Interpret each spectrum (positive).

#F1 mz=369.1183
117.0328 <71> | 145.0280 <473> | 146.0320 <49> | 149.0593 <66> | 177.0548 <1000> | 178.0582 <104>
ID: [M+H]+ of C17H20O9: 3-O-Feruloylquinic acid, COc1cc(C=CC(=O)OC2CC(O)(C(=O)O)CC(O)C2O)ccc1O, or an isomer much like it. Estimated probability 0.96. RT = 3.4 min.
Candidates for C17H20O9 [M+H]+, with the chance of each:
- 3-O-Feruloylquinic acid, COc1cc(C=CC(=O)OC2CC(O)(C(=O)O)CC(O)C2O)ccc1O 34%
- COc1ccc(C=CC(=O)OC2CC(O)(C(=O)O)CC(O)C2O)cc1O 8%
- 4-Feruloylquinic acid, COc1cc(C=CC(=O)OC2C(O)CC(O)(C(=O)O)CC2O)ccc1O 4%
- none of these 54%
Peaks:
- m/z 177.0548 C10H9O3+
- m/z 149.0593 C9H9O2+
- m/z 145.0280 C9H5O2+
- m/z 117.0328 C8H5O+

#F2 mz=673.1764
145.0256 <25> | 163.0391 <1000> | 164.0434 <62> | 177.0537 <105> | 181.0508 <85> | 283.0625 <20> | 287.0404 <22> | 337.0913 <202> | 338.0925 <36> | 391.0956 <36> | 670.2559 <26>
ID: Composition C32H33O16+; not identified further. Estimated probability 0.99. RT = 3.4 min.
Peaks:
- m/z 337.0913 C16H17O8+
- m/z 177.0537 C10H9O3+
- m/z 163.0391 C9H7O3+

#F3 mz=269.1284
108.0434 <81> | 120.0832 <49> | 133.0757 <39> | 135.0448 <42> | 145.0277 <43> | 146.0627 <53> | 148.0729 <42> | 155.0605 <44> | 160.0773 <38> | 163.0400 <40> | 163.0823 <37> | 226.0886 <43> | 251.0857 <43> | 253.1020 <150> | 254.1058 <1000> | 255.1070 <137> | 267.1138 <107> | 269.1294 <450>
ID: Likely formula C16H16N2O2 ([M+H]+, ion C16H17N2O2+). Estimated probability 0.94. RT = 3.4 min.
Peaks:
- m/z 269.1294 C16H17N2O2+ precursor
- m/z 254.1058 C15H14N2O2+•
- m/z 155.0605 C10H7N2+
- m/z 145.0277 C9H5O2+
- m/z 135.0448 C8H7O2+
- m/z 108.0434 C6H6NO+

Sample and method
Source given for the study: food metagenome
Mass spectrometer: maXis
Study design: Global FoodOmics survey of fruit and vegetable metabolomes from many different foods, extracted with ethanol and profiled by untargeted LC-MS/MS. Each food item is a separate sample, with blanks and a standard mix as controls.
Run details: extract: ethanol; material: Copper Moon Kenyan coffee beans raw; method: dilution 1x
Study: GFOP - Food - Plate16 fruit/veg
